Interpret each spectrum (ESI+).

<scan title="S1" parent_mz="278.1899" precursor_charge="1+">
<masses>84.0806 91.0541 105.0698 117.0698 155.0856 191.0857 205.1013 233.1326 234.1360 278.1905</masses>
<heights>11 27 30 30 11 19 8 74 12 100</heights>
<label>"C5H10N+" "C7H7+ benzyl/tropylium" "C8H9+" "C9H9+" "C12H11+" "C15H11+ (C5H13N lost)" "C16H13+ (C4H11N lost)" "C18H17+ (C2H7N lost)" "" "precursor"</label>
</scan>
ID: C20H23N, seen as [M+H]+. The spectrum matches Amitriptyline, c1cccc2c1C(=CCCN(C)C)c1ccccc1CC2 (MSI level 2). A positional isomer or stereoisomer could give the same spectrum. tR 603 s.

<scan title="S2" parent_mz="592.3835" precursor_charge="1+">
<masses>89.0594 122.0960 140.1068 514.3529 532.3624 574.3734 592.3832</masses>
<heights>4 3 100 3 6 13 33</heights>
<label>"" "" "C8H14NO+" "" "C31H50NO6+ (C2H4O2 lost)" "C33H52NO7+ (H2O lost)" "precursor"</label>
</scan>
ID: Composition C33H54NO8+; not identified further. tR 587 s.

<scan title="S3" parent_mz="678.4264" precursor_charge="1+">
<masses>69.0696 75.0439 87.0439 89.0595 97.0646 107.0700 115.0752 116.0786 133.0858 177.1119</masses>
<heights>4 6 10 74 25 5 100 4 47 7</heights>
<label>"C5H9+" "C3H7O2+" "C4H7O2+" "C4H9O2+" "C6H9O+" "C4H11O3+" "C6H11O2+" "" "C6H13O3+" "C8H17O4+"</label>
</scan>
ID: Likely formula C30H60O15 ([M+NH4]+, ion C30H64NO15+). tR 593 s.
Ranked candidates for C30H60O15 [M+NH4]+: 8% CC(C)(C)OC(=O)COCCOCCOCCOCCOCCOCCOCCOCCOCCOCCOCCOCCO | 6% C=COCCOCCOCCOCCOCCOCCOCCOCCOCCOCCOCCOCCOCCOCCO | 3% O=C(O)CCCCCOCCOCCOCCOCCOCCOCCOCCOCCOCCOCCOCCOCCO (in silico) | 3% CCCC(=O)OCCOCCOCCOCCOCCOCCOCCOCCOCCOCCOCCOCCOCCO (in silico) | 80% something else

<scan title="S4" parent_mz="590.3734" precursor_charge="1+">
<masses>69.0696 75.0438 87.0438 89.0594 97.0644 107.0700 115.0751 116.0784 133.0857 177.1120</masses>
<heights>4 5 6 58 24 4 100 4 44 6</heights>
<label>"" "C3H7O2+" "C4H7O2+" "C4H9O2+" "C6H9O+" "C4H11O3+" "C6H11O2+" "" "C6H13O3+" "C8H17O4+"</label>
</scan>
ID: Likely formula C26H52O13 ([M+NH4]+, ion C26H56NO13+). tR 559 s.
Ranked candidates for C26H52O13 [M+NH4]+: 34% CCCC(=O)OCCOCCOCCOCCOCCOCCOCCOCCOCCOCCOCCO | 9% C=COCCOCCOCCOCCOCCOCCOCCOCCOCCOCCOCCOCCO | 4% CC(C)C(=O)OCCOCCOCCOCCOCCOCCOCCOCCOCCOCCOCCO (in silico) | 53% something else

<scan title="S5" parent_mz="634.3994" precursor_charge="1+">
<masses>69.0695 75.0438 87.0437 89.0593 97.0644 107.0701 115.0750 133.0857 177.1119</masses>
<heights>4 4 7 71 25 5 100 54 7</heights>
<label>"C5H9+" "C3H7O2+" "C4H7O2+" "C4H9O2+" "C6H9O+" "C4H11O3+" "C6H11O2+" "C6H13O3+" "C8H17O4+"</label>
</scan>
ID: Likely formula C28H56O14 ([M+NH4]+, ion C28H60NO14+). tR 565 s.
Ranked candidates for C28H56O14 [M+NH4]+: 28% CCCC(=O)OCCOCCOCCOCCOCCOCCOCCOCCOCCOCCOCCOCCO | 4% O=C(O)CCCCCOCCOCCOCCOCCOCCOCCOCCOCCOCCOCCOCCO (in silico) | 68% something else

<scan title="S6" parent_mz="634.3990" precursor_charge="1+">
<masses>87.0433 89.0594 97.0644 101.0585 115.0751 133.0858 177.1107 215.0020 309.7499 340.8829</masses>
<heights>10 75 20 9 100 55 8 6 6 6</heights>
<label>"C4H7O2+" "C4H9O2+" "C6H9O+" "C5H9O2+" "C6H11O2+" "C6H13O3+" "" "C4H7O10+" "" ""</label>
</scan>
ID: Likely formula C28H56O14 ([M+NH4]+, ion C28H60NO14+). tR 567 s.
Ranked candidates for C28H56O14 [M+NH4]+: 28% CCCC(=O)OCCOCCOCCOCCOCCOCCOCCOCCOCCOCCOCCOCCO | 4% O=C(O)CCCCCOCCOCCOCCOCCOCCOCCOCCOCCOCCOCCOCCO (in silico) | 68% something else

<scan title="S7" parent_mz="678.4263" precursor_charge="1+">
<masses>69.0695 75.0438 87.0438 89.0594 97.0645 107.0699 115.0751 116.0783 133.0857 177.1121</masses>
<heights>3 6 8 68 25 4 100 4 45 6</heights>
<label>"" "C3H7O2+" "C4H7O2+" "C4H9O2+" "C6H9O+" "C4H11O3+" "C6H11O2+" "" "C6H13O3+" "C8H17O4+"</label>
</scan>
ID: Likely formula C30H60O15 ([M+NH4]+, ion C30H64NO15+). tR 592 s.
Ranked candidates for C30H60O15 [M+NH4]+: 8% CC(C)(C)OC(=O)COCCOCCOCCOCCOCCOCCOCCOCCOCCOCCOCCOCCO | 6% C=COCCOCCOCCOCCOCCOCCOCCOCCOCCOCCOCCOCCOCCOCCO | 3% O=C(O)CCCCCOCCOCCOCCOCCOCCOCCOCCOCCOCCOCCOCCOCCO (in silico) | 3% CCCC(=O)OCCOCCOCCOCCOCCOCCOCCOCCOCCOCCOCCOCCOCCO (in silico) | 80% something else

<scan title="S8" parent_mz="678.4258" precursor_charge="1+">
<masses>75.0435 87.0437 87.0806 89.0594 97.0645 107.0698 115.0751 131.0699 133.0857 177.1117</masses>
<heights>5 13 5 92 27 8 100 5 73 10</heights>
<label>"C3H7O2+" "C4H7O2+" "C5H11O+" "C4H9O2+" "C6H9O+" "C4H11O3+" "C6H11O2+" "C6H11O3+" "C6H13O3+" "C8H17O4+"</label>
</scan>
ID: Likely formula C30H60O15 ([M+NH4]+, ion C30H64NO15+). tR 581 s.
Ranked candidates for C30H60O15 [M+NH4]+: 8% CC(C)(C)OC(=O)COCCOCCOCCOCCOCCOCCOCCOCCOCCOCCOCCOCCO | 6% C=COCCOCCOCCOCCOCCOCCOCCOCCOCCOCCOCCOCCOCCOCCO | 3% O=C(O)CCCCCOCCOCCOCCOCCOCCOCCOCCOCCOCCOCCOCCOCCO (in silico) | 3% CCCC(=O)OCCOCCOCCOCCOCCOCCOCCOCCOCCOCCOCCOCCOCCO (in silico) | 80% something else

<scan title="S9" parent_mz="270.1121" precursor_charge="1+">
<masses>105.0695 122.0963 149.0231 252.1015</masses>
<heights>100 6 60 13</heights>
<label>"C8H9+" "C8H12N+" "C8H5O3+" "C16H14NO2+ (H2O lost)"</label>
</scan>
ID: Likely formula C16H15NO3 ([M+H]+, ion C16H16NO3+). tR 600 s.
Ranked candidates for C16H15NO3 [M+H]+: 48% N-Phenethyl-phthalamic acid, O=C(O)c1ccccc1C(=O)NCCc1ccccc1 | 52% something else

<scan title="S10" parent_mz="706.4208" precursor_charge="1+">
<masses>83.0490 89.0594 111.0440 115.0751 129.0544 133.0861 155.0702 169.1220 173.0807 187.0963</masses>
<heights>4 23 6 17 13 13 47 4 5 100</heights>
<label>"C5H7O+" "C4H9O2+" "C6H7O2+" "C6H11O2+" "C6H9O3+" "C6H13O3+" "C8H11O3+" "" "C8H13O4+" "C9H15O4+"</label>
</scan>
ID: Likely formula C31H60O16 ([M+NH4]+, ion C31H64NO16+). tR 647 s.
Ranked candidates for C31H60O16 [M+NH4]+: 13% COC(=O)CCCCC(=O)OCCOCCOCCOCCOCCOCCOCCOCCOCCOCCOCCOCCO (in silico) | 12% COCCOCCOCCOCCOCCOCCOCCOCCOCCOCCOCCOCCOC(=O)CCCCC(=O)O | 75% something else

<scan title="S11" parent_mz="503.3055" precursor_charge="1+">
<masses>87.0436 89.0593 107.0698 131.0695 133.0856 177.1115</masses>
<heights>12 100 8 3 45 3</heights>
<label>"C4H7O2+" "C4H9O2+" "C4H11O3+" "C6H11O3+" "C6H13O3+" "C8H17O4+"</label>
</scan>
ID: [M+H]+ of undecaethylene glycol (C22H46O12); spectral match. C(COCCO)OCCOCCOCCOCCOCCOCCOCCOCCOCCO. tR 577 s.

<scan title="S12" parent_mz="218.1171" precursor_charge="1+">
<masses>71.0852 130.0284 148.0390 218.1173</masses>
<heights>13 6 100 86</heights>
<label>"C5H11+" "" "C8H6NO2+ (C5H10 lost)" "precursor"</label>
</scan>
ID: Composition C13H16NO2+; not identified further. tR 558 s.
Ranked candidates: 17% 2-pentylisoindole-1,3-dione, CCCCCN1C(=O)c2ccccc2C1=O as [M+H]+ | 5% 2-(2,2-dimethylpropyl)isoindole-1,3-dione, CC(C)(C)CN1C(=O)c2ccccc2C1=O as [M+H]+ | 5% 2-[(2S)-2-methylbutyl]isoindole-1,3-dione, CCC(C)CN1C(=O)c2ccccc2C1=O as [M+H]+ | 5% 2-(3-methylbutyl)isoindole-1,3-dione, CC(C)CCN1C(=O)c2ccccc2C1=O as [M+H]+ | 3% 2-(3-methylbutylcarbamoyl)benzoic acid, CC(C)CCNC(=O)c1ccccc1C(=O)O as [M+H-H2O]+ | 65% something else

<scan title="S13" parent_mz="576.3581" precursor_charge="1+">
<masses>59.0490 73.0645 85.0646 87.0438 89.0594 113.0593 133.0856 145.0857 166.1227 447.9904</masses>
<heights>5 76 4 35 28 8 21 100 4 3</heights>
<label>"C3H7O+" "C4H9O+" "C5H9O+" "C4H7O2+" "C4H9O2+" "C6H9O2+" "C6H13O3+" "C7H13O3+" "C10H16NO+" ""</label>
</scan>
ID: Likely formula C25H50O13 ([M+NH4]+, ion C25H54NO13+). tR 562 s.

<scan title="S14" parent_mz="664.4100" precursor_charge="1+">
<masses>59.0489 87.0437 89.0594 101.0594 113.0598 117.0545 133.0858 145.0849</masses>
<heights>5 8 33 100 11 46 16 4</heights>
<label>"C3H7O+" "C4H7O2+" "C4H9O2+" "C5H9O2+" "C6H9O2+" "C5H9O3+" "C6H13O3+" ""</label>
</scan>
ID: Likely formula C29H58O15 ([M+NH4]+, ion C29H62NO15+). tR 584 s.
Ranked candidates for C29H58O15 [M+NH4]+: 43% CCOC(=O)CCOCCOCCOCCOCCOCCOCCOCCOCCOCCOCCOCCOCCO | 5% OCCOCCOCCOCCOCCOCCOCCOCCOCCOCCOCCOCCOCCOCC1CO1 | 5% CC1(C)OCC(COCOCCOCCOCCOCCOCCOCCOCCOCCOCCOCCOCCO)O1 | 47% something else

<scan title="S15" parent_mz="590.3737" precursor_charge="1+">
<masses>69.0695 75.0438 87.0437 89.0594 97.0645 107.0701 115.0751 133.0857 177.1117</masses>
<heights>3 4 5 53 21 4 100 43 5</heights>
<label>"" "C3H7O2+" "C4H7O2+" "C4H9O2+" "C6H9O+" "" "C6H11O2+" "C6H13O3+" "C8H17O4+"</label>
</scan>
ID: Likely formula C26H52O13 ([M+NH4]+, ion C26H56NO13+). tR 559 s.
Ranked candidates for C26H52O13 [M+NH4]+: 34% CCCC(=O)OCCOCCOCCOCCOCCOCCOCCOCCOCCOCCOCCO | 9% C=COCCOCCOCCOCCOCCOCCOCCOCCOCCOCCOCCOCCO | 4% CC(C)C(=O)OCCOCCOCCOCCOCCOCCOCCOCCOCCOCCOCCO (in silico) | 53% something else

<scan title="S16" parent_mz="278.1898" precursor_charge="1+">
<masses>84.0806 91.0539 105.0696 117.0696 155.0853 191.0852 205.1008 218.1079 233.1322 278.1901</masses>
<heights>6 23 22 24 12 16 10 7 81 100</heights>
<label>"C5H10N+" "C7H7+ benzyl/tropylium" "C8H9+" "C9H9+" "C12H11+" "C15H11+ (C5H13N lost)" "C16H13+ (C4H11N lost)" "" "C18H17+ (C2H7N lost)" "precursor"</label>
</scan>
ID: [M+H]+ of Amitriptyline (C20H23N); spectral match. CN(C)CCC=C1c2ccccc2CCc2ccccc21. tR 626 s.

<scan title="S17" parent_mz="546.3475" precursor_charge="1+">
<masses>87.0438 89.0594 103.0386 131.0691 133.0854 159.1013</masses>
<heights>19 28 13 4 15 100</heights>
<label>"C4H7O2+" "C4H9O2+" "C4H7O3+" "" "C6H13O3+" "C8H15O3+"</label>
</scan>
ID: Likely formula C24H48O12 ([M+NH4]+, ion C24H52NO12+). Likely class: Carboxylic acids and derivatives. tR 656 s.
Ranked candidates for C24H48O12 [M+NH4]+: 10% CCCCOC(=O)COCCOCCOCCOCCOCCOCCOCCOCCOCCO (in silico) | 90% something else

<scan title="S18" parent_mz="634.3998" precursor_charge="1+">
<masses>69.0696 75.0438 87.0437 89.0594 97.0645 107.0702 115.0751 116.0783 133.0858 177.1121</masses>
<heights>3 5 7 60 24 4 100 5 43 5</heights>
<label>"" "C3H7O2+" "C4H7O2+" "C4H9O2+" "C6H9O+" "C4H11O3+" "C6H11O2+" "" "C6H13O3+" "C8H17O4+"</label>
</scan>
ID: Likely formula C28H56O14 ([M+NH4]+, ion C28H60NO14+). tR 576 s.
Ranked candidates for C28H56O14 [M+NH4]+: 28% CCCC(=O)OCCOCCOCCOCCOCCOCCOCCOCCOCCOCCOCCOCCO | 4% O=C(O)CCCCCOCCOCCOCCOCCOCCOCCOCCOCCOCCOCCOCCO (in silico) | 68% something else

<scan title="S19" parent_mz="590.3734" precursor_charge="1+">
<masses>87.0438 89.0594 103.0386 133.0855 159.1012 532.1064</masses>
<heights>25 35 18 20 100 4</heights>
<label>"C4H7O2+" "C4H9O2+" "C4H7O3+" "C6H13O3+" "C8H15O3+" ""</label>
</scan>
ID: Likely formula C26H52O13 ([M+NH4]+, ion C26H56NO13+). tR 672 s.
Ranked candidates for C26H52O13 [M+NH4]+: 14% CCCCOC(=O)COCCOCCOCCOCCOCCOCCOCCOCCOCCOCCO (in silico) | 86% something else

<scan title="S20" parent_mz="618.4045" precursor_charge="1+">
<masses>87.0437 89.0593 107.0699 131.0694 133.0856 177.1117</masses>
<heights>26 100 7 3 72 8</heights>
<label>"C4H7O2+" "C4H9O2+" "C4H11O3+" "" "C6H13O3+" "C8H17O4+"</label>
</scan>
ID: Likely formula C28H56O13 ([M+NH4]+, ion C28H60NO13+). tR 572 s.

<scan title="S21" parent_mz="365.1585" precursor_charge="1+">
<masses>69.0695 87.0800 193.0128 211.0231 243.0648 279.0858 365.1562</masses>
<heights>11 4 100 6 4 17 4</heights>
<label>"C5H9+" "C5H11O+" "C9H5O5+" "C9H7O6+" "" "C14H15O6+ (C5H10O lost)" "precursor"</label>
</scan>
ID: Best ion formula, uncertain: C19H25O7+. tR 662 s.

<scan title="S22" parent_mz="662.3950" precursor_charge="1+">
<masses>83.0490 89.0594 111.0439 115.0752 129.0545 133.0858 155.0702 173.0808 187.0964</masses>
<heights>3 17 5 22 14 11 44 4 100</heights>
<label>"" "C4H9O2+" "C6H7O2+" "C6H11O2+" "C6H9O3+" "C6H13O3+" "C8H11O3+" "C8H13O4+" "C9H15O4+"</label>
</scan>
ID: Likely formula C29H56O15 ([M+NH4]+, ion C29H60NO15+). tR 635 s.
Ranked candidates for C29H56O15 [M+NH4]+: 17% COC(=O)CCCCC(=O)OCCOCCOCCOCCOCCOCCOCCOCCOCCOCCOCCO (in silico) | 7% COCCOCCOCCOCCOCCOCCOCCOCCOCCOCCOCCOC(=O)CCCCC(=O)O | 76% something else

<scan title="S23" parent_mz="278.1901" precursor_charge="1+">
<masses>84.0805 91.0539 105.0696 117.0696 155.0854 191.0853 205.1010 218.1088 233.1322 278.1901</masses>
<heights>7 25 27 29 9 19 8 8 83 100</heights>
<label>"C5H10N+" "C7H7+ benzyl/tropylium" "C8H9+" "C9H9+" "C12H11+" "C15H11+ (C5H13N lost)" "C16H13+ (C4H11N lost)" "C17H14+•" "C18H17+ (C2H7N lost)" "precursor"</label>
</scan>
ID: Amitriptyline, C20H23N, [M+H]+, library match (level 2). SMILES CN(C)CCC=C1c2ccccc2CCc2ccccc21. tR 602 s.

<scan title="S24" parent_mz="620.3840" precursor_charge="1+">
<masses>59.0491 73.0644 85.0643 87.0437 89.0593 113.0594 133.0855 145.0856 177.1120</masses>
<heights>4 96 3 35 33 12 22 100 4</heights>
<label>"C3H7O+" "C4H9O+" "" "C4H7O2+" "C4H9O2+" "C6H9O2+" "C6H13O3+" "C7H13O3+" "C8H17O4+"</label>
</scan>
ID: Likely formula C27H54O14 ([M+NH4]+, ion C27H58NO14+). tR 583 s.

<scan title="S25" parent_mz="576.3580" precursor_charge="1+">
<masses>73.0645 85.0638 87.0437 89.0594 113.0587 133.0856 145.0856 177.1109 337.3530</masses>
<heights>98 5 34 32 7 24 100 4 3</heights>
<label>"C4H9O+" "C5H9O+" "C4H7O2+" "C4H9O2+" "C6H9O2+" "C6H13O3+" "C7H13O3+" "C8H17O4+" ""</label>
</scan>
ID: Likely formula C25H50O13 ([M+NH4]+, ion C25H54NO13+). tR 564 s.

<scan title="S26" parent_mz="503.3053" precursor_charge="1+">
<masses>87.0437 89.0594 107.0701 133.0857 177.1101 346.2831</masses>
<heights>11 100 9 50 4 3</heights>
<label>"C4H7O2+" "C4H9O2+" "C4H11O3+" "C6H13O3+" "" ""</label>
</scan>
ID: undecaethylene glycol, C22H46O12, [M+H]+, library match (level 2). SMILES OCCOCCOCCOCCOCCOCCOCCOCCOCCOCCOCCO. tR 563 s.

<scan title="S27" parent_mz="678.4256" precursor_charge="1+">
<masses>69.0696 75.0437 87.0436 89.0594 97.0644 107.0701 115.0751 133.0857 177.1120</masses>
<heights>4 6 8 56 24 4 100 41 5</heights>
<label>"" "C3H7O2+" "C4H7O2+" "C4H9O2+" "C6H9O+" "" "C6H11O2+" "C6H13O3+" "C8H17O4+"</label>
</scan>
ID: Likely formula C30H60O15 ([M+NH4]+, ion C30H64NO15+). tR 573 s.
Ranked candidates for C30H60O15 [M+NH4]+: 8% CC(C)(C)OC(=O)COCCOCCOCCOCCOCCOCCOCCOCCOCCOCCOCCOCCO | 6% C=COCCOCCOCCOCCOCCOCCOCCOCCOCCOCCOCCOCCOCCOCCO | 3% O=C(O)CCCCCOCCOCCOCCOCCOCCOCCOCCOCCOCCOCCOCCOCCO (in silico) | 3% CCCC(=O)OCCOCCOCCOCCOCCOCCOCCOCCOCCOCCOCCOCCOCCO (in silico) | 80% something else

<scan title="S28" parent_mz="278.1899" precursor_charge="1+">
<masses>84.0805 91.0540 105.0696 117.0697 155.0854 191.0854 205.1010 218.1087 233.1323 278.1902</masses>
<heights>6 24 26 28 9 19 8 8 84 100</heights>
<label>"C5H10N+" "C7H7+ benzyl/tropylium" "C8H9+" "C9H9+" "C12H11+" "C15H11+ (C5H13N lost)" "C16H13+ (C4H11N lost)" "" "C18H17+ (C2H7N lost)" "precursor"</label>
</scan>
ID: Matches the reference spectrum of Amitriptyline. Formula C20H23N, ion [M+H]+, structure CN(C)CCC=C1c2ccccc2CCc2ccccc21. tR 612 s.

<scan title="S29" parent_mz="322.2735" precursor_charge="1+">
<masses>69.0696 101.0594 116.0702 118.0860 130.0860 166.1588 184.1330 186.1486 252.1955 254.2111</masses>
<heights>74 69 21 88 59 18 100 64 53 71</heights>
<label>"C5H9+" "C5H9O2+" "C5H10NO2+" "C5H12NO2+" "C6H12NO2+" "C11H20N+" "C10H18NO2+" "C10H20NO2+" "C15H26NO2+ (C5H10 lost)" "C15H28NO2+ (C5H8 lost)"</label>
</scan>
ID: Likely formula C20H35NO2 ([M+H]+, ion C20H36NO2+). tR 620 s.

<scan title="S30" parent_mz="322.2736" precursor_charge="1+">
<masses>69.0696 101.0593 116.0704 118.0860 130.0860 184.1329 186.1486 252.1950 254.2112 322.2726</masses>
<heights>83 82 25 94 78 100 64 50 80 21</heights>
<label>"C5H9+" "C5H9O2+" "C5H10NO2+" "C5H12NO2+" "C6H12NO2+" "C10H18NO2+" "C10H20NO2+" "C15H26NO2+ (C5H10 lost)" "C15H28NO2+ (C5H8 lost)" "precursor"</label>
</scan>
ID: Likely formula C20H35NO2 ([M+H]+, ion C20H36NO2+). tR 628 s.

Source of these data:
Source given for the study: environmental samples
Acquired on: Q Exactive
Preparation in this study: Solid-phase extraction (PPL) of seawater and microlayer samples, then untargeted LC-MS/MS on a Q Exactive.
Material: sea surface microlayer
Extract: solid-phase extraction (PPL)
Setting: seaspray mesocosm
Title: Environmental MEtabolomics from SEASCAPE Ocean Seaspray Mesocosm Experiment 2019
